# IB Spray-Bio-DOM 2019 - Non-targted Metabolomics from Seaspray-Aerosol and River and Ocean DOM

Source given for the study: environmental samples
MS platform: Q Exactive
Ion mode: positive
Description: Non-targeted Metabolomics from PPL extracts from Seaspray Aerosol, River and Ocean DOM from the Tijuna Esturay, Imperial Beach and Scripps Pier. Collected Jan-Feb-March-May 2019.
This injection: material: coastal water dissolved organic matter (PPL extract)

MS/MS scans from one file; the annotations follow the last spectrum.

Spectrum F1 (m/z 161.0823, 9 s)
78.034 | 2 / 79.029 | 10 <C4H3N2+ loss of C4H6N2> / 80.050 | 3 / 92.050 | 10 <C6H6N+ loss of C2H3N3> / 93.045 | 59 <C5H5N2+ loss of C3H4N2> / 94.040 | 2 / 94.053 | 4 / 95.060 | 18 <C5H7N2+ loss of C3H2N2> / 96.045 | 24 / 105.045 | 3 / 105.070 | 7 / 107.060 | 6 <C6H7N2+ loss of C2H2N2> / 108.056 | 6 <C5H6N3+ loss of C3H3N> / 110.060 | 3 / 111.055 | 10 / 119.061 | 19 <C7H7N2+ loss of CH2N2> / 119.086 | 2 / 120.056 | 90 <C6H6N3+ loss of C2H3N> / 121.064 | 24 <C6H7N3+•> / 133.065 | 2 / 133.101 | 4 / 134.071 | 17 <C7H8N3+ loss of HCN> / 136.051 | 5 / 137.059 | 1 / 144.056 | 3 / 146.060 | 2 / 146.073 | 3 / 161.082 | 100 <precursor>
Spectrum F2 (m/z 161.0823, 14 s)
78.034 | 2 / 79.029 | 11 <C4H3N2+ loss of C4H6N2> / 80.050 | 2 / 92.050 | 9 <C6H6N+ loss of C2H3N3> / 93.045 | 55 <C5H5N2+ loss of C3H4N2> / 94.040 | 3 / 94.053 | 3 / 95.060 | 15 <C5H7N2+ loss of C3H2N2> / 96.044 | 22 / 105.045 | 4 / 105.070 | 6 / 107.061 | 5 <C6H7N2+ loss of C2H2N2> / 108.056 | 6 <C5H6N3+ loss of C3H3N> / 110.060 | 3 / 111.055 | 9 / 119.060 | 21 <C7H7N2+ loss of CH2N2> / 120.056 | 91 <C6H6N3+ loss of C2H3N> / 121.040 | 2 / 121.064 | 26 <C6H7N3+•> / 133.064 | 2 / 133.101 | 5 / 134.071 | 17 <C7H8N3+ loss of HCN> / 136.051 | 5 / 137.058 | 2 / 144.056 | 3 / 146.059 | 2 / 146.073 | 2 / 161.082 | 100 <precursor>
Spectrum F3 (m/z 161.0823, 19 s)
78.034 | 3 / 79.029 | 10 <C4H3N2+ loss of C4H6N2> / 80.050 | 2 / 81.045 | 3 / 92.050 | 10 <C6H6N+ loss of C2H3N3> / 93.045 | 63 <C5H5N2+ loss of C3H4N2> / 94.040 | 3 / 94.053 | 3 / 95.060 | 19 <C5H7N2+ loss of C3H2N2> / 96.044 | 22 / 105.045 | 3 / 105.070 | 10 / 107.061 | 6 <C6H7N2+ loss of C2H2N2> / 108.056 | 7 <C5H6N3+ loss of C3H3N> / 110.060 | 4 / 111.055 | 10 / 119.061 | 19 <C7H7N2+ loss of CH2N2> / 120.056 | 100 <C6H6N3+ loss of C2H3N> / 121.064 | 25 <C6H7N3+•> / 133.065 | 4 / 133.101 | 11 / 134.071 | 20 <C7H8N3+ loss of HCN> / 136.051 | 5 / 137.059 | 3 / 143.049 | 2 / 144.056 | 4 / 146.073 | 7 / 161.082 | 98 <precursor>
Spectrum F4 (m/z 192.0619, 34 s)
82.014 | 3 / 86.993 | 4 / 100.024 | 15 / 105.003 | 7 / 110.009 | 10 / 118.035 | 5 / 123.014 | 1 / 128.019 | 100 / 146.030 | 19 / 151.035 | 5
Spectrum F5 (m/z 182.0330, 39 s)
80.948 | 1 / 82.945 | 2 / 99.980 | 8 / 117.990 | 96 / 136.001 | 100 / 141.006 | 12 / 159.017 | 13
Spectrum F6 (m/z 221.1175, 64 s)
90.977 | 7 / 93.070 | 5 <C7H9+> / 100.024 | 24 / 105.070 | 9 <C8H9+> / 118.035 | 10 / 119.086 | 10 <C9H11+> / 133.065 | 5 <C9H9O+ loss of C4H8O2> / 133.101 | 13 <C10H13+ loss of C3H4O3> / 137.060 | 23 <C8H9O2+ loss of C5H8O> / 147.081 | 7 <C10H11O+ loss of C3H6O2> / 147.117 | 7 <C11H15+ loss of C2H2O3> / 151.076 | 6 <C9H11O2+ loss of C4H6O> / 157.101 | 7 <C12H13+ loss of CH2O2 + H2O> / 161.060 | 7 <C10H9O2+ loss of C3H8O> / 161.096 | 100 <C11H13O+ loss of C2H4O2> / 165.055 | 66 <C9H9O3+ loss of C4H8> / 174.938 | 5 / 175.075 | 5 <C11H11O2+ loss of C2H6O> / 175.087 | 6 / 175.112 | 30 <C12H15O+ loss of CH2O2> / 175.148 | 7 / 179.107 | 55 <C11H15O2+ loss of C2H2O> / 179.982 | 41 / 193.122 | 13 <C12H17O2+ loss of CO> / 197.992 | 53 / 203.083 | 6 / 203.107 | 26 <C13H15O2+ loss of H2O> / 221.118 | 75 <precursor>
Spectrum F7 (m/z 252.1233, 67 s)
83.049 | 3 <C5H7O+> / 108.081 | 1 <C7H10N+> / 111.044 | 9 <C6H7O2+> / 124.076 | 20 <C7H10NO+> / 130.966 | 1 / 136.062 | 1 / 136.075 | 1 / 148.978 | 2 / 188.107 | 1 <C12H14NO+ loss of CH2O2 + H2O> / 192.102 | 1 <C11H14NO2+ loss of C2H4O2> / 192.139 | 1 / 206.117 | 1 <C12H16NO2+ loss of CH2O2> / 216.103 | 1 / 234.076 | 1 / 234.113 | 4 <C13H16NO3+ loss of H2O> / 234.148 | 1 / 252.123 | 100 <precursor>
Spectrum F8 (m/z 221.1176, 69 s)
81.070 | 7 <C6H9+> / 90.977 | 6 / 93.070 | 6 <C7H9+> / 95.049 | 5 <C6H7O+> / 100.025 | 11 / 105.070 | 8 <C8H9+> / 107.086 | 5 <C8H11+> / 119.086 | 7 <C9H11+> / 121.065 | 6 <C8H9O+> / 123.081 | 5 <C8H11O+ loss of C5H6O2> / 133.065 | 9 <C9H9O+ loss of C4H8O2> / 133.101 | 13 <C10H13+ loss of C3H4O3> / 135.081 | 6 <C9H11O+ loss of C4H6O2> / 137.060 | 23 <C8H9O2+ loss of C5H8O> / 147.080 | 8 <C10H11O+ loss of C3H6O2> / 147.117 | 8 <C11H15+ loss of C2H2O3> / 161.060 | 6 <C10H9O2+ loss of C3H8O> / 161.096 | 100 <C11H13O+ loss of C2H4O2> / 163.076 | 6 <C10H11O2+ loss of C3H6O> / 165.055 | 75 <C9H9O3+ loss of C4H8> / 175.112 | 34 <C12H15O+ loss of CH2O2> / 175.149 | 5 / 179.107 | 54 <C11H15O2+ loss of C2H2O> / 179.981 | 20 / 193.122 | 12 <C12H17O2+ loss of CO> / 197.991 | 23 / 203.106 | 29 <C13H15O2+ loss of H2O> / 221.118 | 82 <precursor>
Spectrum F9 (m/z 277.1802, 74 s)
83.050 | 3 / 125.096 | 2 / 131.085 | 2 / 135.081 | 3 / 137.060 | 3 / 138.055 | 3 / 145.101 | 3 / 157.101 | 4 / 159.117 | 4 / 161.097 | 25 <C11H13O+> / 163.077 | 4 / 165.055 | 10 <C9H9O3+> / 175.112 | 10 <C12H15O+> / 179.107 | 17 <C11H15O2+ loss of C6H10O> / 203.107 | 20 <C13H15O2+ loss of C4H10O> / 213.127 | 3 / 217.122 | 3 / 219.138 | 6 <C14H19O2+ loss of C3H6O> / 221.117 | 25 <C13H17O3+ loss of C4H8> / 230.956 | 3 / 231.115 | 3 / 233.130 | 3 / 235.170 | 100 <C15H23O2+ loss of C2H2O> / 259.072 | 3 / 259.107 | 9 / 259.132 | 3 / 260.129 | 3 / 277.181 | 93 <precursor>
Spectrum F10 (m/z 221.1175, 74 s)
81.070 | 5 <C6H9+> / 90.977 | 7 / 91.054 | 5 <C7H7+> / 100.025 | 6 / 105.070 | 9 <C8H9+> / 107.086 | 6 <C8H11+> / 119.086 | 8 <C9H11+> / 121.065 | 6 <C8H9O+> / 123.081 | 6 <C8H11O+ loss of C5H6O2> / 133.101 | 15 <C10H13+ loss of C3H4O3> / 137.060 | 25 <C8H9O2+ loss of C5H8O> / 137.096 | 5 <C9H13O+ loss of C4H4O2> / 147.081 | 6 <C10H11O+ loss of C3H6O2> / 147.117 | 7 <C11H15+ loss of C2H2O3> / 157.101 | 5 <C12H13+ loss of CH2O2 + H2O> / 161.060 | 5 <C10H9O2+ loss of C3H8O> / 161.096 | 100 <C11H13O+ loss of C2H4O2> / 161.132 | 7 / 165.055 | 79 <C9H9O3+ loss of C4H8> / 175.075 | 5 <C11H11O2+ loss of C2H6O> / 175.112 | 42 <C12H15O+ loss of CH2O2> / 179.107 | 67 <C11H15O2+ loss of C2H2O> / 179.982 | 13 / 192.950 | 6 / 193.121 | 12 / 197.992 | 13 / 203.106 | 34 <C13H15O2+ loss of H2O> / 221.118 | 98 <precursor>
Spectrum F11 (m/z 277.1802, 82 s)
84.960 | 3 / 95.049 | 3 / 105.070 | 3 / 109.065 | 3 / 113.964 | 2 / 119.086 | 2 / 121.064 | 2 / 135.081 | 3 / 137.060 | 2 / 145.101 | 2 / 161.096 | 28 <C11H13O+> / 165.055 | 12 <C9H9O3+> / 171.117 | 2 / 175.112 | 9 <C12H15O+> / 179.107 | 15 <C11H15O2+ loss of C6H10O> / 193.122 | 3 / 203.107 | 20 <C13H15O2+ loss of C4H10O> / 212.947 | 3 / 213.127 | 4 / 217.122 | 3 / 219.139 | 5 / 221.117 | 26 <C13H17O3+ loss of C4H8> / 230.958 | 4 / 231.138 | 4 <C15H19O2+ loss of C2H6O> / 235.170 | 94 <C15H23O2+ loss of C2H2O> / 259.133 | 4 / 259.170 | 4 / 277.181 | 100 <precursor>
Spectrum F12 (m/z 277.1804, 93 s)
93.070 | 3 / 105.070 | 4 / 109.065 | 4 / 109.102 | 3 / 133.101 | 4 <C10H13+> / 137.060 | 6 <C8H9O2+> / 154.087 | 4 / 159.117 | 3 / 161.096 | 29 <C11H13O+> / 165.055 | 11 <C9H9O3+> / 171.118 | 3 / 175.112 | 11 <C12H15O+> / 179.107 | 15 <C11H15O2+ loss of C6H10O> / 189.128 | 3 / 193.123 | 3 / 203.107 | 19 <C13H15O2+ loss of C4H10O> / 214.108 | 3 / 217.124 | 4 / 219.138 | 4 / 221.117 | 23 <C13H17O3+ loss of C4H8> / 230.958 | 6 / 231.138 | 3 / 232.118 | 14 / 235.170 | 100 <C15H23O2+ loss of C2H2O> / 259.109 | 3 / 259.132 | 3 / 259.171 | 3 / 277.181 | 95 <precursor>
Spectrum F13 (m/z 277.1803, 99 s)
105.070 | 3 / 107.086 | 2 / 109.065 | 3 / 125.060 | 3 / 131.086 | 3 / 137.060 | 3 / 145.102 | 3 / 147.081 | 3 / 159.082 | 2 / 161.096 | 28 <C11H13O+> / 165.055 | 10 <C9H9O3+> / 171.117 | 4 / 175.112 | 10 <C12H15O+> / 177.128 | 3 / 179.107 | 15 <C11H15O2+ loss of C6H10O> / 203.107 | 20 <C13H15O2+ loss of C4H10O> / 217.123 | 3 / 219.138 | 5 <C14H19O2+ loss of C3H6O> / 221.118 | 28 <C13H17O3+ loss of C4H8> / 231.116 | 4 / 231.139 | 5 / 232.098 | 3 / 232.117 | 2 / 235.170 | 100 <C15H23O2+ loss of C2H2O> / 259.109 | 4 / 259.134 | 3 / 259.170 | 3 / 277.181 | 95 <precursor>
Spectrum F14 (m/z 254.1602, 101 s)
77.060 | 5 <C3H9O2+> / 87.044 | 33 <C4H7O2+> / 89.060 | 11 <C4H9O2+> / 103.039 | 31 <C4H7O3+> / 103.076 | 8 <C5H11O2+> / 107.070 | 5 <C4H11O3+> / 111.081 | 1 / 121.050 | 3 / 131.071 | 4 / 133.085 | 2 / 147.066 | 2 / 163.097 | 87 <C7H15O4+ loss of C3H9NO2> / 176.071 | 2 / 191.092 | 30 <C8H15O5+ loss of C2H9NO> / 209.102 | 100 <C8H17O6+ loss of C2H7N> / 236.092 | 5 / 236.131 | 2 / 236.166 | 2 / 237.124 | 2
Spectrum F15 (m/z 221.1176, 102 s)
83.049 | 5 <C5H7O+> / 90.977 | 9 / 105.070 | 9 <C8H9+> / 119.086 | 9 <C9H11+> / 121.065 | 5 <C8H9O+> / 123.081 | 5 <C8H11O+ loss of C5H6O2> / 130.065 | 9 / 133.065 | 5 <C9H9O+ loss of C4H8O2> / 133.102 | 16 <C10H13+ loss of C3H4O3> / 137.060 | 25 <C8H9O2+ loss of C5H8O> / 147.081 | 8 <C10H11O+ loss of C3H6O2> / 147.117 | 8 <C11H15+ loss of C2H2O3> / 151.075 | 5 <C9H11O2+ loss of C4H6O> / 151.112 | 6 <C10H15O+ loss of C3H2O2> / 157.077 | 6 / 157.102 | 4 <C12H13+ loss of CH2O2 + H2O> / 158.060 | 13 / 161.060 | 5 <C10H9O2+ loss of C3H8O> / 161.096 | 100 <C11H13O+ loss of C2H4O2> / 161.133 | 6 / 165.055 | 78 <C9H9O3+ loss of C4H8> / 175.088 | 34 / 175.112 | 34 <C12H15O+ loss of CH2O2> / 179.107 | 58 <C11H15O2+ loss of C2H2O> / 193.122 | 14 <C12H17O2+ loss of CO> / 203.083 | 6 / 203.107 | 29 <C13H15O2+ loss of H2O> / 221.118 | 89 <precursor>
Spectrum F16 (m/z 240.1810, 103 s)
89.060 | 48 <C4H9O2+> / 95.049 | 1 / 103.039 | 33 <C4H7O3+> / 107.070 | 4 <C4H11O3+> / 117.055 | 2 / 117.066 | 1 / 121.049 | 3 / 123.081 | 1 / 125.059 | 1 / 133.086 | 31 / 151.097 | 4 / 162.135 | 1 / 164.201 | 1 / 165.076 | 4 / 177.076 | 3 / 177.112 | 8 <C8H17O4+ loss of C2H9NO> / 186.099 | 1 / 194.083 | 2 / 195.123 | 100 <C8H19O5+ loss of C2H7N> / 220.881 | 1 / 222.077 | 2 / 222.149 | 3
Spectrum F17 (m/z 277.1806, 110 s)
109.065 | 4 <C7H9O+> / 109.101 | 3 / 119.086 | 3 / 121.065 | 4 <C8H9O+> / 127.075 | 2 / 137.060 | 4 <C8H9O2+> / 143.086 | 2 / 154.087 | 6 / 159.117 | 3 / 161.097 | 24 <C11H13O+> / 163.076 | 3 / 165.055 | 7 <C9H9O3+> / 171.117 | 3 / 172.097 | 9 / 175.112 | 10 <C12H15O+> / 179.107 | 12 <C11H15O2+ loss of C6H10O> / 185.133 | 3 / 203.107 | 22 <C13H15O2+ loss of C4H10O> / 212.947 | 2 / 217.123 | 3 / 219.138 | 3 / 221.118 | 26 <C13H17O3+ loss of C4H8> / 230.957 | 5 / 231.137 | 3 / 232.118 | 16 / 235.170 | 98 <C15H23O2+ loss of C2H2O> / 259.111 | 4 / 277.181 | 100 <precursor>
Spectrum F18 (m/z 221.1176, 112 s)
90.977 | 7 / 91.054 | 5 <C7H7+> / 95.049 | 4 <C6H7O+> / 105.070 | 9 <C8H9+> / 107.086 | 6 <C8H11+> / 109.065 | 5 <C7H9O+> / 111.081 | 4 <C7H11O+> / 119.086 | 6 <C9H11+> / 130.065 | 7 / 133.102 | 13 <C10H13+ loss of C3H4O3> / 137.060 | 27 <C8H9O2+ loss of C5H8O> / 137.097 | 5 <C9H13O+ loss of C4H4O2> / 147.081 | 5 <C10H11O+ loss of C3H6O2> / 147.117 | 7 <C11H15+ loss of C2H2O3> / 151.112 | 4 <C10H15O+ loss of C3H2O2> / 157.102 | 4 <C12H13+ loss of CH2O2 + H2O> / 158.061 | 13 / 161.060 | 4 <C10H9O2+ loss of C3H8O> / 161.096 | 100 <C11H13O+ loss of C2H4O2> / 165.055 | 72 <C9H9O3+ loss of C4H8> / 175.087 | 44 / 175.111 | 32 <C12H15O+ loss of CH2O2> / 179.107 | 55 <C11H15O2+ loss of C2H2O> / 193.122 | 10 <C12H17O2+ loss of CO> / 203.083 | 6 / 203.107 | 27 <C13H15O2+ loss of H2O> / 203.143 | 5 / 221.117 | 64 <precursor>
Spectrum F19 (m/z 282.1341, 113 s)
80.050 | 1 <C5H6N+> / 87.044 | 1 <C4H7O2+> / 88.076 | 1 / 93.070 | 1 <C7H9+> / 94.065 | 1 <C6H8N+> / 105.070 | 2 <C8H9+> / 107.086 | 2 <C8H11+> / 111.081 | 1 <C7H11O+> / 131.085 | 2 <C10H11+> / 132.081 | 2 <C9H10N+> / 149.096 | 7 <C10H13O+> / 151.075 | 6 <C9H11O2+> / 160.076 | 4 <C10H10NO+> / 161.096 | 1 / 164.071 | 1 <C9H10NO2+> / 172.061 | 1 / 176.107 | 2 <C11H14NO+> / 178.086 | 13 <C10H12NO2+> / 191.107 | 5 <C12H15O2+ loss of C2H5NO3> / 194.118 | 9 <C11H16NO2+ loss of C3H4O3> / 206.082 | 1 <C11H12NO3+ loss of C3H8O2> / 218.117 | 2 <C13H16NO2+ loss of CH2O2 + H2O> / 222.113 | 4 <C12H16NO3+ loss of C2H4O2> / 224.092 | 11 <C11H14NO4+ loss of C3H6O> / 236.128 | 27 <C13H18NO3+ loss of CH2O2> / 240.123 | 5 <C12H18NO4+ loss of C2H2O> / 264.123 | 3 <C14H18NO4+ loss of H2O> / 282.134 | 100 <precursor>
Spectrum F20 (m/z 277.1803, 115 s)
91.054 | 3 / 95.049 | 3 / 107.086 | 3 / 109.066 | 3 / 119.086 | 3 / 135.081 | 3 / 147.117 | 3 / 157.102 | 3 / 159.118 | 3 / 161.096 | 33 <C11H13O+> / 163.075 | 3 / 165.055 | 10 <C9H9O3+> / 171.117 | 4 / 173.096 | 3 / 175.112 | 9 <C12H15O+> / 179.107 | 16 <C11H15O2+ loss of C6H10O> / 189.128 | 4 / 203.107 | 25 <C13H15O2+ loss of C4H10O> / 212.947 | 3 / 219.138 | 5 <C14H19O2+ loss of C3H6O> / 221.118 | 27 <C13H17O3+ loss of C4H8> / 230.956 | 3 / 231.139 | 3 / 232.119 | 5 / 235.170 | 100 <C15H23O2+ loss of C2H2O> / 259.114 | 7 / 260.128 | 3 / 277.181 | 99 <precursor>
Spectrum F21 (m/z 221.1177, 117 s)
90.977 | 5 / 93.070 | 4 <C7H9+> / 105.070 | 10 <C8H9+> / 107.086 | 6 <C8H11+> / 111.080 | 5 <C7H11O+> / 119.086 | 9 <C9H11+> / 133.101 | 12 <C10H13+ loss of C3H4O3> / 137.060 | 19 <C8H9O2+ loss of C5H8O> / 137.097 | 6 <C9H13O+ loss of C4H4O2> / 147.081 | 7 <C10H11O+ loss of C3H6O2> / 147.117 | 6 <C11H15+ loss of C2H2O3> / 151.112 | 5 <C10H15O+ loss of C3H2O2> / 158.060 | 6 / 161.060 | 4 <C10H9O2+ loss of C3H8O> / 161.096 | 100 <C11H13O+ loss of C2H4O2> / 161.133 | 5 / 163.076 | 4 <C10H11O2+ loss of C3H6O> / 165.055 | 70 <C9H9O3+ loss of C4H8> / 165.091 | 4 <C10H13O2+ loss of C3H4O> / 175.074 | 5 / 175.089 | 11 / 175.112 | 38 <C12H15O+ loss of CH2O2> / 177.103 | 6 / 179.107 | 52 <C11H15O2+ loss of C2H2O> / 193.122 | 11 <C12H17O2+ loss of CO> / 203.082 | 7 / 203.107 | 29 <C13H15O2+ loss of H2O> / 221.118 | 75 <precursor>
Spectrum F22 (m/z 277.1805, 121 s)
81.070 | 3 / 83.049 | 3 / 84.960 | 3 / 95.049 | 3 / 99.044 | 2 / 117.070 | 2 / 121.102 | 3 / 135.081 | 4 / 137.060 | 3 / 147.081 | 3 / 159.117 | 3 / 161.096 | 24 <C11H13O+> / 161.134 | 2 / 163.076 | 3 / 165.055 | 9 <C9H9O3+> / 173.132 | 5 / 175.112 | 10 <C12H15O+> / 179.107 | 18 <C11H15O2+ loss of C6H10O> / 203.107 | 24 <C13H15O2+ loss of C4H10O> / 212.947 | 3 / 213.128 | 3 / 219.139 | 4 <C14H19O2+ loss of C3H6O> / 221.118 | 27 <C13H17O3+ loss of C4H8> / 230.958 | 4 / 231.139 | 4 / 235.170 | 100 <C15H23O2+ loss of C2H2O> / 259.113 | 10 / 277.181 | 84 <precursor>

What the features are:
F1 (161.0823): Composition C8H9N4+; not identified further.
F2 (161.0823): Composition C8H9N4+; not identified further.
F3 (161.0823): Composition C8H9N4+; not identified further.
F4 (192.0619): Unknown.
F5 (182.0330): No confident match or formula.
F6 (221.1175): Ion formula probably C13H17O3+.
F7 (252.1233): Composition C13H18NO4+; not identified further.
F8 (221.1176): Composition C13H17O3+; not identified further.
F9 (277.1802): Composition C17H25O3+; not identified further.
F10 (221.1175): Composition C13H17O3+; not identified further.
F11 (277.1802): Composition C17H25O3+; not identified further.
F12 (277.1804): Composition C17H25O3+; not identified further.
F13 (277.1803): Composition C17H25O3+; not identified further.
F14 (254.1602): Composition C10H24NO6+; not identified further.
F15 (221.1176): Composition C13H17O3+; not identified further.
F16 (240.1810): C10H26NO5+; most likely C10H22O5 as [M+NH4]+. No structure assigned. Likely class: Organooxygen compounds.
Ranked candidates for C10H22O5 [M+NH4]+: 3,6,9,12-Tetraoxatetradecan-1-ol, CCOCCOCCOCCOCCO: 43% | something else: 57%
F17 (277.1806): Composition C17H25O3+; not identified further.
F18 (221.1176): Composition C13H17O3+; not identified further.
F19 (282.1341): C14H20NO5+; most likely C14H19NO5 as [M+H]+. No structure assigned. Likely class: Carboxylic acids and derivatives.
Ranked candidates for C14H19NO5 [M+H]+: CC(=O)C=CC=C(C)C1CNC(C(=O)O)C1CC(=O)O (in silico): 22% | something else: 78%
F20 (277.1803): Composition C17H25O3+; not identified further.
F21 (221.1177): Composition C13H17O3+; not identified further.
F22 (277.1805): Composition C17H25O3+; not identified further.
